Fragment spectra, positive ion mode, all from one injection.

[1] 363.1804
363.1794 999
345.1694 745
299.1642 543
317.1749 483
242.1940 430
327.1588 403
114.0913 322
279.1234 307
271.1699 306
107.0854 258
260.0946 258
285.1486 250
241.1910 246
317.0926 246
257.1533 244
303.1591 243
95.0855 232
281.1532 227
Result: Ion C20H27O6+, likely [M+H]+ of C20H26O6; structure open. (p = 0.91). RT = 418 s.
Annotated peaks: 363.1794 precursor; 345.1694 C20H25O5+ (H2O lost); 327.1588 C20H23O4+ (2 H2O lost); 317.1749 C19H25O4+ (CH2O2 lost); 303.1591 C18H23O4+ (C2H4O2 lost); 299.1642 C19H23O3+ (CH2O2 + H2O lost); 285.1486 C18H21O3+ (C2H6O3 lost); 281.1532 C19H21O2+ (CH6O4 lost); 279.1234 C15H19O5+ (C5H8O lost); 271.1699 C18H23O2+ (C2H4O4 lost); 257.1533 C17H21O2+; 107.0854 C8H11+; 95.0855 C7H11+

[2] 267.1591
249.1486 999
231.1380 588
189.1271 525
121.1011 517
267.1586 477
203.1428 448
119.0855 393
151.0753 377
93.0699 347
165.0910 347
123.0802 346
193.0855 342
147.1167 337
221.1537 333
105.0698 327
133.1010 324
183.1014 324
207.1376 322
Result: The ion is C15H23O4+. Likely class: Prenol lipids. (p = 1.00). RT = 402 s.
Annotated peaks: 267.1586 precursor; 249.1486 C15H21O3+ (H2O lost); 231.1380 C15H19O2+ (2 H2O lost); 221.1537 C14H21O2+ (CH2O2 lost); 207.1376 C13H19O2+ (C2H4O2 lost); 203.1428 C14H19O+ (CH2O2 + H2O lost); 193.0855 C11H13O3+ (C4H10O lost); 189.1271 C13H17O+ (C2H6O3 lost); 183.1014 C10H15O3+ (C5H8O lost); 165.0910 C10H13O2+; 151.0753 C9H11O2+; 147.1167 C11H15+; 133.1010 C10H13+; 123.0802 C8H11O+; 119.0855 C9H11+; 105.0698 C8H9+; 93.0699 C7H9+

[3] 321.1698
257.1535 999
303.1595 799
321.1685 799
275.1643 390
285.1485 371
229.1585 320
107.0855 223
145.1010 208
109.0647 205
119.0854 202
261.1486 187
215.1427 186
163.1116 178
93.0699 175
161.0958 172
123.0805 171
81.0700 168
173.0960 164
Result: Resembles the [M+H-H2O]+ spectrum of artemisinin (CC1CCC2C(C)C(=O)OC3OC4(C)CCC1C32OO4, m/z 265.1434); the precursor differs by +C3H4O. 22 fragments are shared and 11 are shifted. Ion formula C18H25O5+. The scaffold is a hypothesis. RT = 417 s.
Annotated peaks: 321.1685 precursor; 303.1595 C18H23O4+ (H2O lost); 285.1485 C18H21O3+ (2 H2O lost); 275.1643 C17H23O3+ (CH2O2 lost); 261.1486 C16H21O3+ (C2H4O2 lost); 257.1535 C17H21O2+ (CH2O2 + H2O lost); 229.1585 C16H21O+ (C2H4O4 lost); 215.1427 C15H19O+; 173.0960 C12H13O+; 163.1116 C11H15O+; 161.0958 C11H13O+; 145.1010 C11H13+; 123.0805 C8H11O+; 119.0854 C9H11+; 109.0647 C7H9O+; 107.0855 C8H11+; 93.0699 C7H9+; 81.0700 C6H9+

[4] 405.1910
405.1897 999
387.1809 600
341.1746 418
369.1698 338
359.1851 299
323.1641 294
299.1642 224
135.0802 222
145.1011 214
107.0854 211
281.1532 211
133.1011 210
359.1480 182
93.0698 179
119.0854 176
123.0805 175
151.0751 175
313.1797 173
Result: Ion C22H29O7+, likely [M+H]+ of C22H28O7; structure open. (p = 0.92). RT = 401 s.
Annotated peaks: 405.1897 precursor; 387.1809 C22H27O6+ (H2O lost); 369.1698 C22H25O5+ (2 H2O lost); 359.1851 C21H27O5+ (CH2O2 lost); 359.1480 C20H23O6+ (C2H6O lost); 341.1746 C21H25O4+ (CH2O2 + H2O lost); 323.1641 C21H23O3+ (CH6O4 lost); 313.1797 C20H25O3+ (C2H4O4 lost); 299.1642 C19H23O3+; 281.1532 C19H21O2+; 151.0751 C9H11O2+; 145.1011 C11H13+; 135.0802 C9H11O+; 133.1011 C10H13+; 123.0805 C8H11O+; 119.0854 C9H11+; 107.0854 C8H11+; 93.0698 C7H9+

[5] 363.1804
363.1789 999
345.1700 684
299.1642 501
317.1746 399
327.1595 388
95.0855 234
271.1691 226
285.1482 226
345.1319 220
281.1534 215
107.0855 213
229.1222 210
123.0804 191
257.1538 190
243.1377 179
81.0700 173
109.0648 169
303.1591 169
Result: The ion is C20H27O6+. (p = 1.00). RT = 398 s.
Annotated peaks: 363.1789 precursor; 345.1700 C20H25O5+ (H2O lost); 327.1595 C20H23O4+ (2 H2O lost); 317.1746 C19H25O4+ (CH2O2 lost); 303.1591 C18H23O4+ (C2H4O2 lost); 299.1642 C19H23O3+ (CH2O2 + H2O lost); 285.1482 C18H21O3+ (C2H6O3 lost); 281.1534 C19H21O2+ (CH6O4 lost); 271.1691 C18H23O2+ (C2H4O4 lost); 257.1538 C17H21O2+; 243.1377 C16H19O2+; 229.1222 C15H17O2+; 123.0804 C8H11O+; 109.0648 C7H9O+; 107.0855 C8H11+; 95.0855 C7H11+; 81.0700 C6H9+

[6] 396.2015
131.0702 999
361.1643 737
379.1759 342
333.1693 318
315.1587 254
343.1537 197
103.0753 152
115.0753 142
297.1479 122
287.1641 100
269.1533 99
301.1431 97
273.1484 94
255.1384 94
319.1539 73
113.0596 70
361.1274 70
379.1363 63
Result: Ion C20H30NO7+, likely [M+NH4]+ of C20H26O7; structure open. (p = 0.99). RT = 397 s.
Annotated peaks: 379.1759 C20H27O7+ (NH3 lost); 361.1643 C20H25O6+ (H2O + NH3 lost); 343.1537 C20H23O5+ (2 H2O + NH3 lost); 333.1693 C19H25O5+ (CH5NO2 lost); 319.1539 C18H23O5+ (C2H7NO2 lost); 315.1587 C19H23O4+ (CH7NO3 lost); 301.1431 C18H21O4+ (C2H9NO3 lost); 297.1479 C19H21O3+ (CH9NO4 lost); 287.1641 C18H23O3+; 273.1484 C17H21O3+; 269.1533 C18H21O2+; 255.1384 C17H19O2+; 131.0702 C6H11O3+; 115.0753 C6H11O2+; 113.0596 C6H9O2+; 103.0753 C5H11O2+

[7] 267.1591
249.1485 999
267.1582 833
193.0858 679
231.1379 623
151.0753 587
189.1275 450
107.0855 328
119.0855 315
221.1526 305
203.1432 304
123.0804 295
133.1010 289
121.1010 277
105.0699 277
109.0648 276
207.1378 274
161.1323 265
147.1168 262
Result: The ion is C15H23O4+. (p = 1.00). RT = 426 s.
Annotated peaks: 267.1582 precursor; 249.1485 C15H21O3+ (H2O lost); 231.1379 C15H19O2+ (2 H2O lost); 221.1526 C14H21O2+ (CH2O2 lost); 207.1378 C13H19O2+ (C2H4O2 lost); 203.1432 C14H19O+ (CH2O2 + H2O lost); 193.0858 C11H13O3+ (C4H10O lost); 189.1275 C13H17O+ (C2H6O3 lost); 161.1323 C12H17+; 151.0753 C9H11O2+; 147.1168 C11H15+; 133.1010 C10H13+; 123.0804 C8H11O+; 119.0855 C9H11+; 109.0648 C7H9O+; 107.0855 C8H11+; 105.0699 C8H9+

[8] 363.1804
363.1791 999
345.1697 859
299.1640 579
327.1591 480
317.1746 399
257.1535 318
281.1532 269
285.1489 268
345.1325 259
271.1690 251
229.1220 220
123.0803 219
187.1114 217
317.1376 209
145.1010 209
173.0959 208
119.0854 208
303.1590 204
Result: The ion is C20H27O6+. (p = 1.00). RT = 391 s.
Annotated peaks: 363.1791 precursor; 345.1697 C20H25O5+ (H2O lost); 327.1591 C20H23O4+ (2 H2O lost); 317.1746 C19H25O4+ (CH2O2 lost); 317.1376 C18H21O5+ (C2H6O lost); 303.1590 C18H23O4+ (C2H4O2 lost); 299.1640 C19H23O3+ (CH2O2 + H2O lost); 285.1489 C18H21O3+ (C2H6O3 lost); 281.1532 C19H21O2+ (CH6O4 lost); 271.1690 C18H23O2+ (C2H4O4 lost); 257.1535 C17H21O2+; 229.1220 C15H17O2+; 187.1114 C13H15O+; 173.0959 C12H13O+; 145.1010 C11H13+; 123.0803 C8H11O+; 119.0854 C9H11+

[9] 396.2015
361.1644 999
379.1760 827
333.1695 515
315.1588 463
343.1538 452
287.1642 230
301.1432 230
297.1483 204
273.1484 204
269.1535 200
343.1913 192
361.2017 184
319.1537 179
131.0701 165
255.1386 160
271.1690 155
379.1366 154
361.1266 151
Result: Ion C20H30NO7+, likely [M+NH4]+ of C20H26O7; structure open. (p = 0.97). RT = 403 s.
Annotated peaks: 379.1760 C20H27O7+ (NH3 lost); 361.1644 C20H25O6+ (H2O + NH3 lost); 343.1538 C20H23O5+ (2 H2O + NH3 lost); 333.1695 C19H25O5+ (CH5NO2 lost); 319.1537 C18H23O5+ (C2H7NO2 lost); 315.1588 C19H23O4+ (CH7NO3 lost); 301.1432 C18H21O4+ (C2H9NO3 lost); 297.1483 C19H21O3+ (CH9NO4 lost); 287.1642 C18H23O3+; 273.1484 C17H21O3+; 271.1690 C18H23O2+; 269.1535 C18H21O2+; 255.1386 C17H19O2+; 131.0701 C6H11O3+

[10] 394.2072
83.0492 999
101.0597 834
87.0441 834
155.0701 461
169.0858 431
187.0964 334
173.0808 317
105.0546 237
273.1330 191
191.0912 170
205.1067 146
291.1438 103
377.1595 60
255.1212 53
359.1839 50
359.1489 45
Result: Ion C17H32NO9+, likely [M+NH4]+ of C17H28O9; structure open. Likely class: Carboxylic acids and derivatives. (p = 1.00). RT = 415 s.
Possible structures for C17H28O9 [M+NH4]+ (probability): CCC(O)CC(=O)OC(C)CC(=O)OC(C)CC(=O)OC(C)CC(=O)O (in silico), p=0.09; COC(=O)CC(C)OC(=O)CC(C)OC(=O)CC(C)OC(=O)CC(C)O (in silico), p=0.03; something else, p=0.88
Annotated peaks: 291.1438 C13H23O7+; 273.1330 C13H21O6+; 205.1067 C9H17O5+; 191.0912 C8H15O5+; 187.0964 C9H15O4+; 173.0808 C8H13O4+; 169.0858 C9H13O3+; 155.0701 C8H11O3+; 105.0546 C4H9O3+; 101.0597 C5H9O2+; 87.0441 C4H7O2+; 83.0492 C5H7O+

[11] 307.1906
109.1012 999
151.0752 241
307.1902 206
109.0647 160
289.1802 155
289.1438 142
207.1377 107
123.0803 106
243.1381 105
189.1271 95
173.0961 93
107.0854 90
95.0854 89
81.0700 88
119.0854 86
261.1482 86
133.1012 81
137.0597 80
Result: The ion is C18H27O4+. (p = 0.99). RT = 410 s.
Annotated peaks: 307.1902 precursor; 289.1802 C18H25O3+ (H2O lost); 261.1482 C16H21O3+ (C2H6O lost); 243.1381 C16H19O2+ (C2H8O2 lost); 207.1377 C13H19O2+; 189.1271 C13H17O+; 173.0961 C12H13O+; 151.0752 C9H11O2+; 137.0597 C8H9O2+; 133.1012 C10H13+; 123.0803 C8H11O+; 119.0854 C9H11+; 109.1012 C8H13+; 109.0647 C7H9O+; 107.0854 C8H11+; 95.0854 C7H11+; 81.0700 C6H9+

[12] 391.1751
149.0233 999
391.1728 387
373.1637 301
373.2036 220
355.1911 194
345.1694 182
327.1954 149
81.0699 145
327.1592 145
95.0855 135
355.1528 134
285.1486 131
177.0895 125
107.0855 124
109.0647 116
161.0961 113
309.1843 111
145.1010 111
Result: The ion is C21H27O7+. (p = 0.99). RT = 422 s.
Annotated peaks: 391.1728 precursor; 373.1637 C21H25O6+ (H2O lost); 355.1528 C21H23O5+ (2 H2O lost); 345.1694 C20H25O5+ (CH2O2 lost); 327.1592 C20H23O4+ (CH2O2 + H2O lost); 285.1486 C18H21O3+; 161.0961 C11H13O+; 149.0233 C8H5O3+; 145.1010 C11H13+; 109.0647 C7H9O+; 107.0855 C8H11+; 95.0855 C7H11+; 81.0699 C6H9+

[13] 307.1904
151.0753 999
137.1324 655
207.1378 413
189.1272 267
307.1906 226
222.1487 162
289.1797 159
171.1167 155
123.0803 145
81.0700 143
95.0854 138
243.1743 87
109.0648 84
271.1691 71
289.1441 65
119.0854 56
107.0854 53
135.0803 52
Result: The ion is C18H27O4+. (p = 1.00). RT = 428 s.
Annotated peaks: 307.1906 precursor; 289.1797 C18H25O3+ (H2O lost); 271.1691 C18H23O2+ (2 H2O lost); 243.1743 C17H23O+ (CH2O2 + H2O lost); 207.1378 C13H19O2+; 189.1272 C13H17O+; 171.1167 C13H15+; 151.0753 C9H11O2+; 137.1324 C10H17+; 135.0803 C9H11O+; 123.0803 C8H11O+; 119.0854 C9H11+; 109.0648 C7H9O+; 107.0854 C8H11+; 95.0854 C7H11+; 81.0700 C6H9+

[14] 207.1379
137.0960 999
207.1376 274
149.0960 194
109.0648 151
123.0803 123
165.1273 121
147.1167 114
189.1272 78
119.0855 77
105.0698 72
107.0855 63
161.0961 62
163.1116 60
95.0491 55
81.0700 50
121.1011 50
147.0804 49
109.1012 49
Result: The ion is C13H19O2+. (p = 0.99). RT = 392 s.
Annotated peaks: 207.1376 precursor; 189.1272 C13H17O+ (H2O lost); 165.1273 C11H17O+ (C2H2O lost); 163.1116 C11H15O+ (C2H4O lost); 161.0961 C11H13O+ (C2H6O lost); 149.0960 C10H13O+ (C3H6O lost); 147.1167 C11H15+ (C2H4O2 lost); 147.0804 C10H11O+ (C3H8O lost); 137.0960 C9H13O+ (C4H6O lost); 123.0803 C8H11O+ (C5H8O lost); 119.0855 C9H11+ (C4H8O2 lost); 109.1012 C8H13+ (C5H6O2 lost); 109.0648 C7H9O+ (C6H10O lost); 107.0855 C8H11+; 105.0698 C8H9+; 95.0491 C6H7O+; 81.0700 C6H9+

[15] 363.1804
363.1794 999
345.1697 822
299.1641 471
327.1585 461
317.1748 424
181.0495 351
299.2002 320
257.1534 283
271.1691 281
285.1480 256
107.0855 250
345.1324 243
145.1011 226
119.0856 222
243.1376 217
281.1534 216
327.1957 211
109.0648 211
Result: Ion C20H27O6+, likely [M+H]+ of C20H26O6; structure open. (p = 0.91). RT = 410 s.
Annotated peaks: 363.1794 precursor; 345.1697 C20H25O5+ (H2O lost); 327.1585 C20H23O4+ (2 H2O lost); 317.1748 C19H25O4+ (CH2O2 lost); 299.1641 C19H23O3+ (CH2O2 + H2O lost); 285.1480 C18H21O3+ (C2H6O3 lost); 281.1534 C19H21O2+ (CH6O4 lost); 271.1691 C18H23O2+ (C2H4O4 lost); 257.1534 C17H21O2+; 243.1376 C16H19O2+; 181.0495 C9H9O4+; 145.1011 C11H13+; 119.0856 C9H11+; 109.0648 C7H9O+; 107.0855 C8H11+

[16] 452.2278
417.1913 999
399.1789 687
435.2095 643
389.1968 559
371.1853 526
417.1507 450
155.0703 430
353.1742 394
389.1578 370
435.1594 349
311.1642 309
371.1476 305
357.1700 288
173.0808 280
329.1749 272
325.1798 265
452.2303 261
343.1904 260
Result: Ion C23H34NO8+, likely [M+NH4]+ of C23H30O8; structure open. (p = 0.94). RT = 404 s.
Annotated peaks: 452.2303 precursor; 417.1913 C23H29O7+ (H2O + NH3 lost); 399.1789 C23H27O6+ (2 H2O + NH3 lost); 389.1968 C22H29O6+ (CH5NO2 lost); 371.1853 C22H27O5+ (CH7NO3 lost); 371.1476 C21H23O6+ (C2H11NO2 lost); 357.1700 C21H25O5+ (C2H9NO3 lost); 353.1742 C22H25O4+ (CH9NO4 lost); 343.1904 C21H27O4+; 329.1749 C20H25O4+; 325.1798 C21H25O3+; 311.1642 C20H23O3+; 173.0808 C8H13O4+; 155.0703 C8H11O3+

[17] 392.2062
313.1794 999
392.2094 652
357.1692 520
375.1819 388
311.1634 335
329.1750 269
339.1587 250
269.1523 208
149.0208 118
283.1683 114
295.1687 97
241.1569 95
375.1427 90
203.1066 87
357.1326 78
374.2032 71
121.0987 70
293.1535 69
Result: Unknown. RT = 421 s

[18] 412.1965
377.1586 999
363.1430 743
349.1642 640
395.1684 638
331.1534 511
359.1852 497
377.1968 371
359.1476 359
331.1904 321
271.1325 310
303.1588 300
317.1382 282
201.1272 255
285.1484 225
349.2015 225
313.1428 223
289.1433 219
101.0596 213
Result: Ion C20H30NO8+, likely [M+NH4]+ of C20H26O8; structure open. (p = 0.94). RT = 399 s.
Annotated peaks: 377.1586 C20H25O7+ (H2O + NH3 lost); 363.1430 C19H23O7+ (CH7NO lost); 359.1476 C20H23O6+ (2 H2O + NH3 lost); 349.1642 C19H25O6+ (CH5NO2 lost); 331.1534 C19H23O5+ (CH7NO3 lost); 317.1382 C18H21O5+ (C2H9NO3 lost); 313.1428 C19H21O4+ (CH9NO4 lost); 303.1588 C18H23O4+; 289.1433 C17H21O4+; 285.1484 C18H21O3+; 271.1325 C17H19O3+; 201.1272 C14H17O+; 101.0596 C5H9O2+

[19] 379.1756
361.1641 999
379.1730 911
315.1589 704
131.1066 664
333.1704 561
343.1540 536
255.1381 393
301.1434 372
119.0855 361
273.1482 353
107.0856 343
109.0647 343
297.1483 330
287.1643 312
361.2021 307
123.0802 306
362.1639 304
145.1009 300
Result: The ion is C20H27O7+. (p = 1.00). RT = 395 s.
Annotated peaks: 379.1730 precursor; 361.1641 C20H25O6+ (H2O lost); 343.1540 C20H23O5+ (2 H2O lost); 333.1704 C19H25O5+ (CH2O2 lost); 315.1589 C19H23O4+ (CH2O2 + H2O lost); 301.1434 C18H21O4+ (C2H6O3 lost); 297.1483 C19H21O3+ (CH6O4 lost); 287.1643 C18H23O3+ (C2H4O4 lost); 273.1482 C17H21O3+; 255.1381 C17H19O2+; 145.1009 C11H13+; 131.1066 C7H15O2+; 123.0802 C8H11O+; 119.0855 C9H11+; 109.0647 C7H9O+; 107.0856 C8H11+

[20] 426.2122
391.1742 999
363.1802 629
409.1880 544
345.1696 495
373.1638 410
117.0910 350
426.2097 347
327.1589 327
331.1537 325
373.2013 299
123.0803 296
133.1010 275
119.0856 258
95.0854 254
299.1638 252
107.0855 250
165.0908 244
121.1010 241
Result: Ion C21H32NO8+, likely [M+NH4]+ of C21H28O8; structure open. (p = 0.94). RT = 418 s.
Annotated peaks: 426.2097 precursor; 391.1742 C21H27O7+ (H2O + NH3 lost); 373.1638 C21H25O6+ (2 H2O + NH3 lost); 363.1802 C20H27O6+ (CH5NO2 lost); 345.1696 C20H25O5+ (CH7NO3 lost); 331.1537 C19H23O5+ (C2H9NO3 lost); 327.1589 C20H23O4+ (CH9NO4 lost); 299.1638 C19H23O3+; 165.0908 C10H13O2+; 133.1010 C10H13+; 123.0803 C8H11O+; 119.0856 C9H11+; 117.0910 C6H13O2+; 107.0855 C8H11+; 95.0854 C7H11+

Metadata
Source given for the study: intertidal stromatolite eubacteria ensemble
Instrument: Q Exactive
Material: pool water (dissolved organic matter)
Setting: stromatolite barrage pool
Site: S2
Extract: methanol (100%)
Method: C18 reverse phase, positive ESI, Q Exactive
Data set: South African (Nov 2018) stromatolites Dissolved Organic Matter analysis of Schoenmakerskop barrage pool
